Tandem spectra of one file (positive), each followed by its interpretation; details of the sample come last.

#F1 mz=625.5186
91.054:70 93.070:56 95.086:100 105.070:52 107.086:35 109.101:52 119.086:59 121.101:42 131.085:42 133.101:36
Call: C41H69O4+; most likely C41H70O5 as [M+H-H2O]+. No structure assigned. Eluted at 55.4 min.
Annotated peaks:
91.054 = C7H7+
93.070 = C7H9+
95.086 = C7H11+
105.070 = C8H9+
107.086 = C8H11+
109.101 = C8H13+
119.086 = C9H11+
121.101 = C9H13+
131.085 = C10H11+
133.101 = C10H13+

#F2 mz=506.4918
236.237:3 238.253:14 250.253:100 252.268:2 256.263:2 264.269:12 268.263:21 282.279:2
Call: C33H64NO2+; most likely C33H65NO3 as [M+H-H2O]+. No structure assigned. Likely class: Sphingolipids. Eluted at 55.6 min.
Annotated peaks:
238.253 = C16H32N+
250.253 = C17H32N+
264.269 = C18H34N+
268.263 = C17H34NO+

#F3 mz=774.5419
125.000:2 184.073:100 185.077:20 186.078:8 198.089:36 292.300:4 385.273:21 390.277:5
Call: Ion formula C45H77NO7P+; adduct and structure open. Likely class: Glycerophospholipids. Eluted at 56.8 min.
Annotated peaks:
184.073 = C5H15NO4P+
198.089 = C6H17NO4P+
292.300 = C20H38N+

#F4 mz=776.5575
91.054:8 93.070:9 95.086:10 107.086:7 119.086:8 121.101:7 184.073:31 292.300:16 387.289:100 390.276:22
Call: Ion formula C45H79NO7P+; adduct and structure open. Likely class: Glycerophospholipids. Eluted at 57.2 min.
Annotated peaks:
91.054 = C7H7+
93.070 = C7H9+
95.086 = C7H11+
107.086 = C8H11+
119.086 = C9H11+
121.101 = C9H13+
184.073 = C5H15NO4P+
292.300 = C20H38N+
387.289 = C25H39O3+

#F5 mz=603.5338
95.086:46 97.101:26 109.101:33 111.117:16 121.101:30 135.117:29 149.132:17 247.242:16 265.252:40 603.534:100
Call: C39H71O4+; most likely C39H72O5 as [M+H-H2O]+. No structure assigned. Likely class: Glycerolipids. Eluted at 57.5 min.
Annotated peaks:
95.086 = C7H11+
97.101 = C7H13+
109.101 = C8H13+
111.117 = C8H15+
121.101 = C9H13+
135.117 = C10H15+
149.132 = C11H17+
247.242 = C18H31+
265.252 = C18H33O+
603.534 = C39H71O4+ precursor

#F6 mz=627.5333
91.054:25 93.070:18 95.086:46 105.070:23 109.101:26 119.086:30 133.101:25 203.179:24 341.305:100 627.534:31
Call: C41H71O4+; most likely C41H72O5 as [M+H-H2O]+. No structure assigned. Likely class: Glycerolipids. Eluted at 57.8 min.
Annotated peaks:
91.054 = C7H7+
93.070 = C7H9+
95.086 = C7H11+
105.070 = C8H9+
109.101 = C8H13+
119.086 = C9H11+
133.101 = C10H13+
203.179 = C15H23+
341.305 = C21H41O3+
627.534 = C41H71O4+ precursor

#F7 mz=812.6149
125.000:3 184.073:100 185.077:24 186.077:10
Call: Lipid PC 38:3 (C46H86NO8P, [M+H]+); chains and positions are not fixed. Eluted at 58.2 min.
Annotated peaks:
184.073 = C5H15NO4P+

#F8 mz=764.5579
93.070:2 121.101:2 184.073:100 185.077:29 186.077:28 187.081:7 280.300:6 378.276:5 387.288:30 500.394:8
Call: Level 3: PC O-36:6 | C44H78NO7P | [M+H]+. Sum composition; the individual chains are not resolved. Eluted at 58.3 min.
Annotated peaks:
184.073 = C5H15NO4P+
280.300 = C19H38N+
387.288 = C25H39O3+

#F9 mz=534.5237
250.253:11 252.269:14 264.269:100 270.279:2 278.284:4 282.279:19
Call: Fragments are those of a ceramide. Mass fits Cer 18:1;O2/17:0, C35H69NO3, as [M+H-H2O]+. Eluted at 58.3 min.
Annotated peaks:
250.253 = C17H32N+
252.269 = C17H34N+
264.269 = C18H34N+
278.284 = C19H36N+
282.279 = C18H36NO+

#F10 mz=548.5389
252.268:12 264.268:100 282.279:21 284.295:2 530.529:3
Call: Fragments are those of a ceramide. Mass fits Cer 18:1;O2/18:0, C36H71NO3, as [M+H-H2O]+. Eluted at 59.7 min.
Annotated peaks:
252.268 = C17H34N+
264.268 = C18H34N+
282.279 = C18H36NO+

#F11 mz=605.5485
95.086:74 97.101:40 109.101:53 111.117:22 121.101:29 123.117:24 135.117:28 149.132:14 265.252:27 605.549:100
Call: C39H73O4+; most likely C39H74O5 as [M+H-H2O]+. No structure assigned. Likely class: Glycerolipids. Eluted at 59.9 min.
Annotated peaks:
95.086 = C7H11+
97.101 = C7H13+
109.101 = C8H13+
111.117 = C8H15+
121.101 = C9H13+
123.117 = C9H15+
135.117 = C10H15+
149.132 = C11H17+
265.252 = C18H33O+
605.549 = C39H73O4+ precursor

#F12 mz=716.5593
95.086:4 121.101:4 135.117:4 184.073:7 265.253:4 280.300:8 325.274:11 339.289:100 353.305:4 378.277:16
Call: C40H79NO7P+; most likely C40H78NO7P as [M+H]+. No structure assigned. Likely class: Glycerophospholipids. Eluted at 60.3 min.
Annotated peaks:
184.073 = C5H15NO4P+
280.300 = C19H38N+
325.274 = C20H37O3+
339.289 = C21H39O3+
353.305 = C22H41O3+

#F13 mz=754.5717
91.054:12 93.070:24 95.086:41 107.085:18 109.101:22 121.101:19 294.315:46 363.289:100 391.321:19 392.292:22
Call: Ion formula C43H81NO7P+; adduct and structure open. Likely class: Glycerophospholipids. Eluted at 60.5 min.
Annotated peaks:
91.054 = C7H7+
93.070 = C7H9+
95.086 = C7H11+
107.085 = C8H11+
109.101 = C8H13+
121.101 = C9H13+
294.315 = C20H40N+
363.289 = C23H39O3+
391.321 = C25H43O3+

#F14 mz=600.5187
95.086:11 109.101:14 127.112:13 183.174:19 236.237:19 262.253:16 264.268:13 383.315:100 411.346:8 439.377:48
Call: triacylglycerol; TG 32:0; C35H66O6; [M+NH4]+. Eluted at 60.8 min.
Annotated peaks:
95.086 = C7H11+
109.101 = C8H13+
127.112 = C8H15O+
183.174 = C12H23O+
236.237 = C16H30N+
262.253 = C18H32N+
264.268 = C18H34N+
383.315 = C23H43O4+
411.346 = C25H47O4+
439.377 = C27H51O4+

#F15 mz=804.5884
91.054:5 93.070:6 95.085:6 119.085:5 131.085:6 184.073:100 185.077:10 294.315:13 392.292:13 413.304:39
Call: Ion formula C47H83NO7P+; adduct and structure open. Likely class: Glycerophospholipids. Eluted at 60.8 min.
Annotated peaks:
91.054 = C7H7+
93.070 = C7H9+
95.085 = C7H11+
119.085 = C9H11+
131.085 = C10H11+
184.073 = C5H15NO4P+
294.315 = C20H40N+

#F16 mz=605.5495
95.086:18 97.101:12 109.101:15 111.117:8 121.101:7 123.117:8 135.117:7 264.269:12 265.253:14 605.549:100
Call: C39H73O4+; most likely C39H74O5 as [M+H-H2O]+. No structure assigned. Likely class: Glycerolipids. Eluted at 60.9 min.
Annotated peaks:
95.086 = C7H11+
97.101 = C7H13+
109.101 = C8H13+
111.117 = C8H15+
121.101 = C9H13+
123.117 = C9H15+
135.117 = C10H15+
265.253 = C18H33O+
605.549 = C39H73O4+ precursor

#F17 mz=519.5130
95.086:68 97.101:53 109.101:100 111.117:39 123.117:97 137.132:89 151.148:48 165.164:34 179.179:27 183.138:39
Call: C35H67O2+; most likely C35H66O2 as [M+H]+. No structure assigned. Eluted at 61.1 min.
Annotated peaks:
95.086 = C7H11+
97.101 = C7H13+
109.101 = C8H13+
111.117 = C8H15+
123.117 = C9H15+
137.132 = C10H17+
151.148 = C11H19+
165.164 = C12H21+
179.179 = C13H23+
183.138 = C11H19O2+
Chance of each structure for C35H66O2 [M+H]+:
CCCCCCCCCCCCCCCCCCCCCCCCCCCCCCC1=CC(C)OC1=O (in silico) 12%
none of these 88%

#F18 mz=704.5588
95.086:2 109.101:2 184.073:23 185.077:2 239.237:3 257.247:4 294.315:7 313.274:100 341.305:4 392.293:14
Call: Lipid PE O-34:1 (C39H78NO7P, [M+H]+); chains and positions are not fixed. Eluted at 61.4 min.
Annotated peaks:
184.073 = C5H15NO4P+
257.247 = C16H33O2+
294.315 = C20H40N+
313.274 = C19H37O3+
341.305 = C21H41O3+
392.293 = C20H43NO4P+

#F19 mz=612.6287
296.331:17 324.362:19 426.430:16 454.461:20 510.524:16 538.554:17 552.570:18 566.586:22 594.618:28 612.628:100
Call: Formula C39H81NO3 ([M+H]+), rings plus double bonds: 0. No structure assigned. Eluted at 61.7 min.
Annotated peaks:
296.331 = C20H42N+
324.362 = C22H46N+
426.430 = C27H56NO2+
454.461 = C29H60NO2+
510.524 = C33H68NO2+
538.554 = C35H72NO2+ (C4H10O lost)
552.570 = C36H74NO2+ (C3H8O lost)
566.586 = C37H76NO2+ (C2H6O lost)
594.618 = C39H80NO2+ (H2O lost)
612.628 = C39H82NO3+ precursor

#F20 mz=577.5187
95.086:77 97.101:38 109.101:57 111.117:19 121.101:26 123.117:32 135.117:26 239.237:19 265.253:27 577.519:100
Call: Ion formula C37H69O4+; adduct and structure open. Likely class: Glycerolipids. Eluted at 61.9 min.
Annotated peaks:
95.086 = C7H11+
97.101 = C7H13+
109.101 = C8H13+
111.117 = C8H15+
121.101 = C9H13+
123.117 = C9H15+
135.117 = C10H15+
239.237 = C16H31O+
265.253 = C18H33O+
577.519 = C37H69O4+ precursor

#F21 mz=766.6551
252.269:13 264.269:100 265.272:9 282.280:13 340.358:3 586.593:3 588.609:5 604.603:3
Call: C46H88NO7+; most likely C46H89NO8 as [M+H-H2O]+. No structure assigned. Eluted at 61.9 min.
Annotated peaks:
252.269 = C17H34N+
264.269 = C18H34N+
282.280 = C18H36NO+
588.609 = C40H78NO+

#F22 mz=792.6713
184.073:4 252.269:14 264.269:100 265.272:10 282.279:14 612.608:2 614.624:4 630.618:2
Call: C48H90NO7+; most likely C48H91NO8 as [M+H-H2O]+. No structure assigned. Eluted at 61.9 min.
Annotated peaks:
252.269 = C17H34N+
264.269 = C18H34N+
282.279 = C18H36NO+
614.624 = C42H80NO+

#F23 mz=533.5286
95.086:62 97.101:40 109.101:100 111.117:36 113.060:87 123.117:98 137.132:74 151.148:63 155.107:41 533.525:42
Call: C36H69O2+; most likely C36H68O2 as [M+H]+. No structure assigned. Eluted at 62.0 min.
Annotated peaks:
95.086 = C7H11+
97.101 = C7H13+
109.101 = C8H13+
111.117 = C8H15+
113.060 = C6H9O2+
123.117 = C9H15+
137.132 = C10H17+
151.148 = C11H19+
155.107 = C9H15O2+
533.525 = C36H69O2+ precursor

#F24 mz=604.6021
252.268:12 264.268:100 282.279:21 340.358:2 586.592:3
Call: Head-group and chain ions give ceramide: Cer 18:1;O2/22:0, C40H79NO3, [M+H-H2O]+. Double-bond positions are not determined. Eluted at 62.0 min.
Annotated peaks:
252.268 = C17H34N+
264.268 = C18H34N+
282.279 = C18H36NO+

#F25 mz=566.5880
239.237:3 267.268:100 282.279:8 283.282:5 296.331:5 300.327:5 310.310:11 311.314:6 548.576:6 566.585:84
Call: C37H76NO2+ fits the precursor and fragments; [M+H]+ of C37H75NO2. Structure not assigned. Eluted at 62.0 min.
Annotated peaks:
267.268 = C18H35O+
282.279 = C18H36NO+
296.331 = C20H42N+
300.327 = C19H42NO+
310.310 = C20H40NO+
548.576 = C37H74NO+ (H2O lost)
566.585 = C37H76NO2+ precursor

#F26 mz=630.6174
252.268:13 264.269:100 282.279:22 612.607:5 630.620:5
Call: Lipid: Cer 18:1;O2/24:1 (C42H81NO3, [M+H-H2O]+). Eluted at 62.0 min.
Annotated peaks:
252.268 = C17H34N+
264.269 = C18H34N+
282.279 = C18H36NO+
612.607 = C42H78NO+ (H2O lost)
630.620 = C42H80NO2+ precursor

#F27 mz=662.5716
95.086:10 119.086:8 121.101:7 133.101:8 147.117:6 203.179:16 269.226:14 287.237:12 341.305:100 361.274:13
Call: C41H76NO5+; most likely C41H72O5 as [M+NH4]+. No structure assigned. Likely class: Glycerolipids. Eluted at 62.3 min.
Annotated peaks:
95.086 = C7H11+
119.086 = C9H11+
121.101 = C9H13+
133.101 = C10H13+
147.117 = C11H15+
203.179 = C15H23+
269.226 = C20H29+
287.237 = C20H31O+
341.305 = C21H41O3+
361.274 = C23H37O3+

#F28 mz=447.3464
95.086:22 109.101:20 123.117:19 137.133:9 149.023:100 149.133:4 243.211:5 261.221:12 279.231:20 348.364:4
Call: C28H47O4+; most likely C28H46O4 as [M+H]+. No structure assigned. Eluted at 62.4 min.
Annotated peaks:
95.086 = C7H11+
109.101 = C8H13+
123.117 = C9H15+
137.133 = C10H17+
149.023 = C8H5O3+
243.211 = C18H27+
261.221 = C18H29O+
279.231 = C18H31O2+

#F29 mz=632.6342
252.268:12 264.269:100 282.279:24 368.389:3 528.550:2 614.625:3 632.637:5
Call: Level 3: Cer 18:1;O2/24:0 | C42H83NO3 | [M+H-H2O]+. Eluted at 62.5 min.
Annotated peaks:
252.268 = C17H34N+
264.269 = C18H34N+
282.279 = C18H36NO+
632.637 = C42H82NO2+ precursor

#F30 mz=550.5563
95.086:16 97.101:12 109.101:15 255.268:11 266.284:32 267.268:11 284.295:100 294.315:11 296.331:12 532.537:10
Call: Ion formula C36H72NO2+; adduct and structure open. Likely class: Sphingolipids. Eluted at 62.5 min.
Annotated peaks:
95.086 = C7H11+
97.101 = C7H13+
109.101 = C8H13+
255.268 = C17H35O+
266.284 = C18H36N+
267.268 = C18H35O+
284.295 = C18H38NO+
294.315 = C20H40N+
296.331 = C20H42N+

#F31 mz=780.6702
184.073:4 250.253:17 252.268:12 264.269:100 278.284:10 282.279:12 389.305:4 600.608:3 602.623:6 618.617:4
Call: C47H90NO7+; most likely C47H91NO8 as [M+H-H2O]+. No structure assigned. Likely class: Sphingolipids. Eluted at 63.1 min.
Annotated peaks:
250.253 = C17H32N+
252.268 = C17H34N+
264.269 = C18H34N+
278.284 = C19H36N+
282.279 = C18H36NO+
389.305 = C25H41O3+
602.623 = C41H80NO+

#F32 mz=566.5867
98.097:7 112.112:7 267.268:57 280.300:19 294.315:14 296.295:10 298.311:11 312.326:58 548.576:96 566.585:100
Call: C37H76NO2+; most likely C37H75NO2 as [M+H]+. No structure assigned. Eluted at 63.1 min.
Annotated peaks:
98.097 = C6H12N+
112.112 = C7H14N+
267.268 = C18H35O+
280.300 = C19H38N+
294.315 = C20H40N+
296.295 = C19H38NO+
298.311 = C19H40NO+
312.326 = C20H42NO+
548.576 = C37H74NO+ (H2O lost)
566.585 = C37H76NO2+ precursor

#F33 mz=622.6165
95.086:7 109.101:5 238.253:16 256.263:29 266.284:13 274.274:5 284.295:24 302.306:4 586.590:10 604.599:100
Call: C40H80NO3+; most likely C40H79NO3 as [M+H]+. No structure assigned. Eluted at 63.2 min.
Annotated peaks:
95.086 = C7H11+
109.101 = C8H13+
238.253 = C16H32N+
256.263 = C16H34NO+
266.284 = C18H36N+
274.274 = C16H36NO2+
284.295 = C18H38NO+
302.306 = C18H40NO2+
586.590 = C40H76NO+ (2 H2O lost)
604.599 = C40H78NO2+ (H2O lost)

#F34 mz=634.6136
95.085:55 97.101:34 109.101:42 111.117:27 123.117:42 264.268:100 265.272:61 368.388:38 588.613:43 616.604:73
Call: Lipid: Cer 18:1;O2/23:1 (C41H79NO3, [M+H]+). Eluted at 63.3 min.
Annotated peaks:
95.085 = C7H11+
97.101 = C7H13+
109.101 = C8H13+
111.117 = C8H15+
123.117 = C9H15+
264.268 = C18H34N+
368.388 = C24H50NO+
616.604 = C41H78NO2+ (H2O lost)

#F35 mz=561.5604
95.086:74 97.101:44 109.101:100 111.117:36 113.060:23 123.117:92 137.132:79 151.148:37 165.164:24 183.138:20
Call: Tentative composition C38H73O2+. Eluted at 63.8 min.
Annotated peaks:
95.086 = C7H11+
97.101 = C7H13+
109.101 = C8H13+
111.117 = C8H15+
113.060 = C6H9O2+
123.117 = C9H15+
137.132 = C10H17+
151.148 = C11H19+
165.164 = C12H21+
183.138 = C11H19O2+

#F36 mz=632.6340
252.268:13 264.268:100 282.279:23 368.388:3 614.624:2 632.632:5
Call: Lipid: Cer 18:1;O2/24:0 (C42H83NO3, [M+H-H2O]+). Eluted at 63.8 min.
Annotated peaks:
252.268 = C17H34N+
264.268 = C18H34N+
282.279 = C18H36NO+
632.632 = C42H82NO2+ precursor

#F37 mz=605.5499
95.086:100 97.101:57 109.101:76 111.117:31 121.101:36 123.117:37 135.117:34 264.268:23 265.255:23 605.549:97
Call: Ion formula C39H73O4+; adduct and structure open. Likely class: Glycerolipids. Eluted at 63.9 min.
Annotated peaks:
95.086 = C7H11+
97.101 = C7H13+
109.101 = C8H13+
111.117 = C8H15+
121.101 = C9H13+
123.117 = C9H15+
135.117 = C10H15+
605.549 = C39H73O4+ precursor

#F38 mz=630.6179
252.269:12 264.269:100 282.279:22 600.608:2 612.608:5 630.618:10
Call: Ion formula C42H80NO2+; adduct and structure open. Likely class: Sphingolipids. Eluted at 64.1 min.
Annotated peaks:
252.269 = C17H34N+
264.269 = C18H34N+
282.279 = C18H36NO+
612.608 = C42H78NO+ (H2O lost)
630.618 = C42H80NO2+ precursor

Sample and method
Source: Homo sapiens
Mass spectrometer: LTQ Orbitrap Velos
Treatment: mock infection (control)
Material: primary lung fibroblasts
Method: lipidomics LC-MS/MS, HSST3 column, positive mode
Time: 36 h
Data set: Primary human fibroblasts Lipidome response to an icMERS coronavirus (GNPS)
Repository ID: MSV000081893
